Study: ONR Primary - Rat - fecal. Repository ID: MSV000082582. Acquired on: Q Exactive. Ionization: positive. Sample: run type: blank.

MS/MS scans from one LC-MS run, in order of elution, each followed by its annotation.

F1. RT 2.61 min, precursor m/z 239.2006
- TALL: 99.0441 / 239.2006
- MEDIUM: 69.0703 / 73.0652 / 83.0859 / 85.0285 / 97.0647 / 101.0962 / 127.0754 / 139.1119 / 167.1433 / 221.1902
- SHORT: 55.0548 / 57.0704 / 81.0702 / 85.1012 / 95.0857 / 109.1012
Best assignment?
Composition C15H27O2+; not identified further.
Annotated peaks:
  55.0548 C4H7+
  57.0704 C4H9+
  69.0703 C5H9+
  73.0652 C4H9O+
  81.0702 C6H9+
  83.0859 C6H11+
  85.0285 C4H5O2+
  95.0857 C7H11+
  97.0647 C6H9O+
  99.0441 C5H7O2+
  101.0962 C6H13O+
  109.1012 C8H13+
  127.0754 C7H11O2+
  139.1119 C9H15O+
  167.1433 C11H19O+ loss of C4H8O
  221.1902 C15H25O+ loss of H2O
  239.2006 C15H27O2+ (precursor)

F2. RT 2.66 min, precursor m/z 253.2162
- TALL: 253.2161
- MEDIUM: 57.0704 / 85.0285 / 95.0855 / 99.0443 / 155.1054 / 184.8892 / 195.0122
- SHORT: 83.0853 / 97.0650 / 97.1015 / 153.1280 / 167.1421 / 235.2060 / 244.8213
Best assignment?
Composition C16H29O2+; not identified further.
Annotated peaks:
  57.0704 C4H9+
  83.0853 C6H11+
  85.0285 C4H5O2+
  95.0855 C7H11+
  97.0650 C6H9O+
  97.1015 C7H13+
  99.0443 C5H7O2+
  153.1280 C10H17O+
  235.2060 C16H27O+ loss of H2O
  253.2161 C16H29O2+ (precursor)

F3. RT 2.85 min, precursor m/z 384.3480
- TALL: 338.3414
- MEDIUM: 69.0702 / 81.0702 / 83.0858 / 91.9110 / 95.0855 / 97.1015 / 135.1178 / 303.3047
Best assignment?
Ion C23H46NO3+, likely [M+H]+ of C23H45NO3; structure open.
Annotated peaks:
  69.0702 C5H9+
  81.0702 C6H9+
  83.0858 C6H11+
  95.0855 C7H11+
  97.1015 C7H13+
  135.1178 C10H15+
  303.3047 C22H39+ loss of CH7NO3
  338.3414 C22H44NO+ loss of CH2O2
Structure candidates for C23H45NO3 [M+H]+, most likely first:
  29% 23-amino-23-oxotricosanoic acid, NC(=O)CCCCCCCCCCCCCCCCCCCCCC(=O)O
  71% something else

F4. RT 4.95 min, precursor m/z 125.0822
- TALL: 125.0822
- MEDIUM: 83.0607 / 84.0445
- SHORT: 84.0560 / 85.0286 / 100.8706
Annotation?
Composition C5H9N4+; not identified further.
Annotated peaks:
  83.0607 C4H7N2+ loss of CH2N2
  84.0560 C3H6N3+ loss of C2H3N
  125.0822 C5H9N4+ (precursor)

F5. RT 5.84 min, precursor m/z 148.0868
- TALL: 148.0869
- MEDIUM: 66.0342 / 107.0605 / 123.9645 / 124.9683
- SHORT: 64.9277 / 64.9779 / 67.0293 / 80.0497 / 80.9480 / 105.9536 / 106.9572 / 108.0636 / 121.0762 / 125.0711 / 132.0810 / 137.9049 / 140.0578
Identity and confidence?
Composition C8H10N3+; not identified further.
Annotated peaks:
  66.0342 C4H4N+ loss of C4H6N2
  107.0605 C6H7N2+ loss of C2H3N
  148.0869 C8H10N3+ (precursor)

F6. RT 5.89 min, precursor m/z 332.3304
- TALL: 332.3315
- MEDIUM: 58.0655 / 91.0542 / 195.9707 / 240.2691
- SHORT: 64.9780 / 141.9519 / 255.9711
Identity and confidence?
[M]+ of C23H42N: Benzyl-dimethyl-tetradecylammonium, CCCCCCCCCCCCCC[N+](C)(C)Cc1ccccc1, or an isomer much like it. Class: Benzene and substituted derivatives.
Annotated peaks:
  58.0655 C3H8N+
  91.0542 C7H7+
  240.2691 C16H34N+ loss of C7H8
  332.3315 C23H42N+ (precursor)
Structure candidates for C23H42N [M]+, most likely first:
  95% Benzyl-dimethyl-tetradecylammonium, CCCCCCCCCCCCCC[N+](C)(C)Cc1ccccc1
  5% something else

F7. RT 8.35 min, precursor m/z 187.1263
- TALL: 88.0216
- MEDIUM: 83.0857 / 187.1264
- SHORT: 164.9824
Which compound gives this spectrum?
Ion C9H19N2S+, likely [M+H]+ of C9H18N2S; structure open.
Annotated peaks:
  83.0857 C6H11+
  88.0216 C3H6NS+ loss of C6H13N
  187.1264 C9H19N2S+ (precursor)

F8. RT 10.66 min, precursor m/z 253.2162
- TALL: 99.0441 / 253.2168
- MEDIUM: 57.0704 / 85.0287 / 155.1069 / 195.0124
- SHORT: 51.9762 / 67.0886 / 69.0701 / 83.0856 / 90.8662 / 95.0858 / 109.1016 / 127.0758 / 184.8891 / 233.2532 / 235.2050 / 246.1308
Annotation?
Composition C16H29O2+; not identified further.
Annotated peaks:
  57.0704 C4H9+
  69.0701 C5H9+
  83.0856 C6H11+
  85.0287 C4H5O2+
  95.0858 C7H11+
  99.0441 C5H7O2+
  109.1016 C8H13+
  127.0758 C7H11O2+
  155.1069 C9H15O2+ loss of C7H14
  235.2050 C16H27O+ loss of H2O
  253.2168 C16H29O2+ (precursor)

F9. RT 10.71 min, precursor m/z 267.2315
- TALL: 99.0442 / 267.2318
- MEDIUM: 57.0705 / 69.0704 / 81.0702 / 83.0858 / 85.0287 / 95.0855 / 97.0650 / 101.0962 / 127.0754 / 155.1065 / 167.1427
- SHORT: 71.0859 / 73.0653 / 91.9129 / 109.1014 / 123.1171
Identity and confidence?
Composition C17H31O2+; not identified further.
Annotated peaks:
  57.0705 C4H9+
  69.0704 C5H9+
  71.0859 C5H11+
  73.0653 C4H9O+
  81.0702 C6H9+
  83.0858 C6H11+
  85.0287 C4H5O2+
  95.0855 C7H11+
  97.0650 C6H9O+
  99.0442 C5H7O2+
  101.0962 C6H13O+
  109.1014 C8H13+
  123.1171 C9H15+
  127.0754 C7H11O2+
  155.1065 C9H15O2+
  167.1427 C11H19O+
  267.2318 C17H31O2+ (precursor)

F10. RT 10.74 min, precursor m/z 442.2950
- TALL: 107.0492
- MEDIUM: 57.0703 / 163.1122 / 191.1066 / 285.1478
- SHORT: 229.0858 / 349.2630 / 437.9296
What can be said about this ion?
Ion C27H40NO4+, likely [M+NH4]+ of C27H36O4; structure open. Class: Benzene and substituted derivatives.
Annotated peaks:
  57.0703 C4H9+
  107.0492 C7H7O+
  163.1122 C11H15O+
  191.1066 C12H15O2+
  229.0858 C14H13O3+
  285.1478 C18H21O3+

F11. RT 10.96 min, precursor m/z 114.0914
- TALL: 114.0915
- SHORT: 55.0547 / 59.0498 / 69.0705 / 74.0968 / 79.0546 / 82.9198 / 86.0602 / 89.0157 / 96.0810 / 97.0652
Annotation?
Composition C6H12NO+; not identified further.
Annotated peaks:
  55.0547 C4H7+ loss of C2H5NO
  59.0498 C3H7O+ loss of C3H5N
  69.0705 C5H9+ loss of CH3NO
  79.0546 C6H7+ loss of H2O + NH3
  86.0602 C4H8NO+ loss of C2H4
  96.0810 C6H10N+ loss of H2O
  97.0652 C6H9O+ loss of NH3
  114.0915 C6H12NO+ (precursor)

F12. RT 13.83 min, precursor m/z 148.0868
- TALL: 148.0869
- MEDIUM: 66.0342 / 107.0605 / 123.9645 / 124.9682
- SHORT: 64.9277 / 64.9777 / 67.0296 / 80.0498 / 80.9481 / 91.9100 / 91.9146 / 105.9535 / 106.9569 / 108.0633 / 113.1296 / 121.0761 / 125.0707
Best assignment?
Composition C8H10N3+; not identified further.
Annotated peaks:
  66.0342 C4H4N+ loss of C4H6N2
  67.0296 C3H3N2+ loss of C5H7N
  107.0605 C6H7N2+ loss of C2H3N
  148.0869 C8H10N3+ (precursor)
